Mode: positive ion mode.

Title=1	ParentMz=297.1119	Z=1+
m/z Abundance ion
70.0654 0.050
82.0650 0.042
84.0809 0.081
123.0441 1.000 C7H7O2+
137.0597 0.281 C8H9O2+
149.0598 0.212 C9H9O2+
170.8627 0.037
173.0598 0.065 C11H9O2+
187.0747 0.183 C12H11O2+
250.0618 0.045
268.0732 0.047
279.1018 0.079 C18H15O3+
282.0896 0.048
297.1108 0.558 precursor
Composition C18H17O4+; not identified further. (p = 1.00). Retention time: 145 s.

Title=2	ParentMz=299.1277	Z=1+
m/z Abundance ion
81.0702 0.026
84.0808 0.062
107.0492 0.023
123.0440 1.000 C7H7O2+
125.0601 0.036
133.0646 0.051 C9H9O+
137.0597 0.130 C8H9O2+
149.0598 0.263 C9H9O2+
151.0753 0.078 C9H11O2+
161.0596 0.038
163.0753 0.141 C10H11O2+
175.0753 0.465 C11H11O2+
176.0802 0.022
189.0907 0.054 C12H13O2+
213.0909 0.025
281.1168 0.034
281.1860 0.029
299.1270 0.907 precursor
Composition C18H19O4+; not identified further. (p = 1.00). Retention time: 152 s.

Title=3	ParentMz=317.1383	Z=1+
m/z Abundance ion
70.0655 0.021
84.0810 0.036
105.0701 0.020
123.0440 1.000 C7H7O2+
124.0473 0.038
125.0598 0.049 C7H9O2+
133.0648 0.045 C9H9O+
137.0597 0.156 C8H9O2+
149.0597 0.294 C9H9O2+
151.0752 0.083 C9H11O2+
161.0595 0.020
163.0755 0.164 C10H11O2+
175.0753 0.825 C11H11O2+
176.0795 0.022
189.0911 0.049 C12H13O2+
271.1076 0.045
299.1270 0.390 C18H19O4+
Composition C18H21O5+; not identified further. (p = 1.00). Retention time: 152 s.

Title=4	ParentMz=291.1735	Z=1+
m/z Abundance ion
61.0111 0.030
84.0809 0.402 C5H10N+
132.0841 1.000 C6H14NS+
133.0874 0.027
291.1723 0.119 precursor
Likely formula C13H26N2O3S ([M+H]+, ion C13H27N2O3S+). Likely class: Carboxylic acids and derivatives. (p = 1.00). Retention time: 134 s.

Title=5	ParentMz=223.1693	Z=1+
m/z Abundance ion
67.0546 0.110 C5H7+
69.0701 0.036
81.0700 0.435 C6H9+
83.0856 0.043 C6H11+
93.0699 0.102 C7H9+
95.0855 1.000 C7H11+
107.0855 0.423 C8H11+
109.1012 0.397 C8H13+
111.0804 0.038
121.1011 0.134 C9H13+
123.1167 0.264 C9H15+
135.1168 0.045 C10H15+
161.1325 0.042 C12H17+
163.1481 0.351 C12H19+
177.1635 0.063 C13H21+
187.1480 0.093 C14H19+
205.1586 0.130 C14H21O+
223.1692 0.338 precursor
Composition C14H23O2+; not identified further. (p = 1.00). Retention time: 157 s.

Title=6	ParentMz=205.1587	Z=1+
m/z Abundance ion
56.9652 0.060
81.0699 0.159 C6H9+
93.0699 0.212 C7H9+
95.0855 0.227 C7H11+
105.0699 0.166 C8H9+
107.0856 0.801 C8H11+
109.1012 0.063 C8H13+
119.0855 0.136 C9H11+
121.1011 0.250 C9H13+
131.0856 0.128 C10H11+
145.1008 0.276 C11H13+
161.1319 0.290 C12H17+
163.1113 0.062 C11H15O+
163.1483 0.133 C12H19+
164.0703 0.096
177.1639 0.126 C13H21+
187.1481 0.389 C14H19+
205.1583 1.000 precursor
Composition C14H21O+; not identified further. (p = 1.00). Retention time: 156 s.

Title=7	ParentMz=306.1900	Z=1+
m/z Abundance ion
51.0791 0.043
62.0606 0.062 C2H8NO+
70.0655 0.084 C4H8N+
72.0446 0.091 C3H6NO+
84.0810 0.252 C5H10N+
114.0550 0.074 C5H8NO2+
118.0499 0.236 C4H8NO3+
119.0530 0.060
132.0656 0.095 C5H10NO3+
210.1493 0.409 C12H20NO2+
228.1593 0.818 C12H22NO3+
229.1619 0.047
246.1699 0.677 C12H24NO4+
252.1598 0.278 C14H22NO3+
270.1700 0.268 C14H24NO4+
291.0246 0.074
306.1909 1.000 precursor
Likely formula C14H27NO6 ([M+H]+, ion C14H28NO6+). (p = 0.97). Retention time: 138 s.

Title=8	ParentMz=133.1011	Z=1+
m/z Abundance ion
55.0547 0.028
79.0545 0.022
86.0964 0.026
91.0542 0.317 C7H7+
93.0698 0.020
105.0698 0.896 C8H9+
106.0731 0.041
131.0855 0.070
133.1011 1.000 precursor
Composition C10H13+; not identified further. (p = 1.00). Retention time: 156 s.

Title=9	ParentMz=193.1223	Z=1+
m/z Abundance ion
91.0542 0.092 C7H7+
93.0698 0.025
105.0699 0.105 C8H9+
107.0855 0.022
117.0698 0.027
119.0856 0.031
131.0854 0.079 C10H11+
133.1011 1.000 C10H13+
134.1045 0.046
135.0437 0.051 C8H7O2+
135.0802 0.026
146.0600 0.059
147.1167 0.160 C11H15+
151.1117 0.029
175.1117 0.121 C12H15O+
193.1221 0.218 precursor
Composition C12H17O2+; not identified further. (p = 1.00). Retention time: 157 s.

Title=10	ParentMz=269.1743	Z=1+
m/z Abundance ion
81.0700 0.332 C6H9+
93.0699 0.324 C7H9+
95.0855 0.354 C7H11+
107.0854 0.352 C8H11+
109.1011 0.242 C8H13+
133.1011 0.315 C10H13+
135.0804 0.405 C9H11O+
151.1117 0.327 C10H15O+
173.1323 0.304 C13H17+
179.1066 0.447 C11H15O2+
187.1480 0.273 C14H19+
191.1429 0.432 C13H19O+
193.1221 0.326 C12H17O2+
205.1587 0.232 C14H21O+
215.1430 0.319 C15H19O+
233.1535 0.637 C15H21O2+
251.1639 0.271 C15H23O3+
269.1742 1.000 precursor
Likely formula C15H24O4 ([M+H]+, ion C15H25O4+). (p = 0.89). Retention time: 140 s.
Ranked candidates for C15H24O4 [M+H]+: Deoxydihydro-artemisinin, CC1CCC2C(C)C(O)OC3OC4(C)CCC1C32O4 0.08; CC1CCC2C(C)COC3OC4(C)CCC1C32OO4 0.03; not listed 0.89

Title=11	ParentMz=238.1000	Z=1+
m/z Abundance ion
58.0653 0.049 C3H8N+
65.0561 0.031
67.0547 0.098 C5H7+
84.0809 0.074 C5H10N+
125.0153 1.000 C7H6Cl+ chlorobenzyl
144.0808 0.091 C10H10N+
152.0253 0.141 C8H7ClN+
163.0308 0.183 C10H8Cl+
163.0751 0.088
167.0583 0.057
173.0876 0.049
179.0621 0.587 C11H12Cl+
207.0568 0.604 C12H12ClO+
220.0886 0.923 C13H15ClN+
220.1329 0.158
238.0996 0.942 precursor
[M+H]+ of C13H16ClNO: Ketamine, CNC1(c2ccccc2Cl)CCCCC1=O. Likely class: Benzene and substituted derivatives. (p = 0.93). Retention time: 154 s.
Ranked candidates for C13H16ClNO [M+H]+: Ketamine, CNC1(c2ccccc2Cl)CCCCC1=O 0.93; not listed 0.07

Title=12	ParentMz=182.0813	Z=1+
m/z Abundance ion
85.0287 0.066 C4H5O2+
91.0543 0.076 C7H7+
93.0700 0.082 C7H9+
107.0493 0.050 C7H7O+
113.9638 0.101
119.0491 0.059 C8H7O+
121.0645 0.073 C8H9O+
122.0597 0.118 C7H8NO+
123.0440 0.262 C7H7O2+
136.0757 0.691 C8H10NO+
137.0967 0.054
140.0699 0.257 C7H10NO2+
161.0650 0.080
163.1115 0.065
164.0706 0.356 C9H10NO2+
182.0807 1.000 precursor
Likely formula C9H11NO3 ([M+H]+, ion C9H12NO3+). (p = 0.89). Retention time: 135 s.

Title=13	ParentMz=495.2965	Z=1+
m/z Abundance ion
56.0499 0.052 C3H6N+
58.0656 0.040 C3H8N+
84.0809 0.190 C5H10N+
98.0964 0.076 C6H12N+
100.0757 0.242 C5H10NO+
112.1121 0.261 C7H14N+
129.1386 0.098 C7H17N2+
155.1179 0.232 C8H15N2O+
213.0902 0.067 C14H13O2+
225.0910 0.140 C15H13O2+
253.0860 0.073 C16H13O3+
271.0967 0.069
350.1755 0.056 C22H24NO3+
421.2121 0.080 C25H29N2O4+
452.2538 0.106 C26H34N3O4+
466.2697 0.244 C27H36N3O4+
478.2691 0.089 C28H36N3O4+
495.2965 1.000 precursor
Likely formula C28H38N4O4 ([M+H]+, ion C28H39N4O4+). Likely class: Macrolactams. (p = 0.99). Retention time: 150 s.
Ranked candidates for C28H38N4O4 [M+H]+: O=C1CC2NCCCNCCCCN(CCCN1)C(=O)CCc1ccc(O)c(c1)Oc1ccc2cc1 (in silico) 0.18; not listed 0.82

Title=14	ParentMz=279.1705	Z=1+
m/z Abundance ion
69.0704 0.027
72.0813 0.079 C4H10N+
86.0965 1.000 C5H12N+
107.0491 0.023
108.0449 0.058 C6H6NO+
114.0912 0.140 C6H12NO+
120.0811 0.070 C8H10N+
124.0870 0.130
131.1179 0.141 C6H15N2O+
149.0603 0.026
156.0113 0.113
166.0870 0.070 C9H12NO2+
204.0438 0.233
220.1338 0.049 C13H18NO2+
279.1693 0.117 precursor
Likely formula C15H22N2O3 ([M+H]+, ion C15H23N2O3+). Likely class: Carboxylic acids and derivatives. (p = 0.97). Retention time: 154 s.
Ranked candidates for C15H22N2O3 [M+H]+: H-Ile-Phe, CCC(C)C(N)C(=O)NC(Cc1ccccc1)C(=O)O 0.16; H-Leu-Phe-OH, CC(C)CC(N)C(=O)NC(Cc1ccccc1)C(=O)O 0.12; not listed 0.72

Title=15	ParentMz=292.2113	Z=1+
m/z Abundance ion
59.0400 0.054
60.8918 0.057
62.0603 0.103 C2H8NO+
70.0654 0.671 C4H8N+
71.0686 0.086
84.0809 0.138 C5H10N+
86.0964 0.066 C5H12N+
107.0368 0.058
112.0868 0.380
118.0861 0.244 C5H12NO2+
195.1372 0.092 C12H19O2+
256.1892 0.132
256.7982 0.065
264.8729 0.065
274.2006 0.562 C14H28NO4+
292.2116 1.000 precursor
Likely formula C14H29NO5 ([M+H]+, ion C14H30NO5+). (p = 0.91). Retention time: 141 s.

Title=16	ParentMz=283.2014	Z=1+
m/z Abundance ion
70.0654 0.043 C4H8N+
84.0809 0.097 C5H10N+
86.0601 0.125 C4H8NO+
89.0598 0.022
95.0856 0.120 C7H11+
98.0600 1.000 C5H8NO+
100.0755 0.077 C5H10NO+
124.0754 0.200 C7H10NO+
134.0963 0.221 C9H12N+
174.0948 0.022
180.1380 0.734 C11H18NO+
197.1288 0.034
237.1607 0.031
265.1910 0.188 C15H25N2O2+
283.2041 0.085 precursor
Composition C15H27N2O3+; not identified further. (p = 0.93). Retention time: 151 s.

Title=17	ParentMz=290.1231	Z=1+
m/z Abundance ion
69.0338 0.416 C4H5O+
83.0493 0.415 C5H7O+
85.0285 0.437 C4H5O2+
86.0602 0.086 C4H8NO+
98.0601 0.097 C5H8NO+
99.0439 0.087 C5H7O2+
111.0441 0.520 C6H7O2+
126.0549 0.131 C6H8NO2+
127.0388 0.161 C6H7O3+
128.0704 0.266 C6H10NO2+
129.0546 0.303 C6H9O3+
144.0655 0.412 C6H10NO3+
145.0496 0.167 C6H9O4+
146.0813 0.189 C6H12NO3+
212.0918 0.184 C10H14NO4+
254.1025 0.094 C12H16NO5+
272.1125 0.345 C12H18NO6+
290.1230 1.000 precursor
Composition C12H20NO7+; not identified further. (p = 0.99). Retention time: 151 s.

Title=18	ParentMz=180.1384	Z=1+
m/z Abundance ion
56.9653 0.398
79.0546 0.070 C6H7+
86.0607 0.063 C4H8NO+
93.0703 0.091 C7H9+
95.0859 0.333 C7H11+
97.9918 0.237
98.0602 1.000 C5H8NO+
105.0701 0.071 C8H9+
107.0858 0.083 C8H11+
116.0018 0.066
116.9723 0.117
121.1014 0.225 C9H13+
124.0763 0.251 C7H10NO+
134.0127 0.073
139.9831 0.103
140.0686 0.099
155.9751 0.066
180.1381 0.131 precursor
Composition C11H18NO+; not identified further. (p = 1.00). Retention time: 152 s.

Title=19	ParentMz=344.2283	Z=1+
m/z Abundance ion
70.0655 0.026
84.0809 0.051
86.0964 0.023
89.0597 1.000 C4H9O2+
90.0629 0.022
133.0859 0.710 C6H13O3+
134.0893 0.023
177.1120 0.157 C8H17O4+
239.1478 0.021
327.2010 0.218 C14H31O8+
[M+NH4]+ of C14H30O8: heptaethylene glycol, OCCOCCOCCOCCOCCOCCOCCO. Likely class: Organooxygen compounds. (p = 0.96). Retention time: 136 s.
Ranked candidates for C14H30O8 [M+NH4]+: heptaethylene glycol, OCCOCCOCCOCCOCCOCCOCCO 0.96; not listed 0.04

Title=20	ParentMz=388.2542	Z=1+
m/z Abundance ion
84.0807 0.026
87.0440 0.044 C4H7O2+
89.0597 1.000 C4H9O2+
90.0630 0.021
130.0862 0.022
133.0858 0.630 C6H13O3+
177.1121 0.175 C8H17O4+
283.1747 0.024
371.2278 0.151 C16H35O9+
[M+NH4]+ of C16H34O9: Octaethylene glycol, OCCOCCOCCOCCOCCOCCOCCOCCO. Likely class: Organooxygen compounds. (p = 0.90). Retention time: 150 s.
Ranked candidates for C16H34O9 [M+NH4]+: Octaethylene glycol, OCCOCCOCCOCCOCCOCCOCCOCCO 0.90; not listed 0.10

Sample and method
Species: Mus musculus
Instrument: Q Exactive
Strain: C57BL/6N
Material: stool
Treatment: MV
Latitude and longitude as deposited: 42.06 N, 87.67 W
Sleep: ad libitum
Extract: methanol-water (1:1)
Time: surgery
Method: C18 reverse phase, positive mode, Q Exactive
Title: ONR Primary - Stool
MassIVE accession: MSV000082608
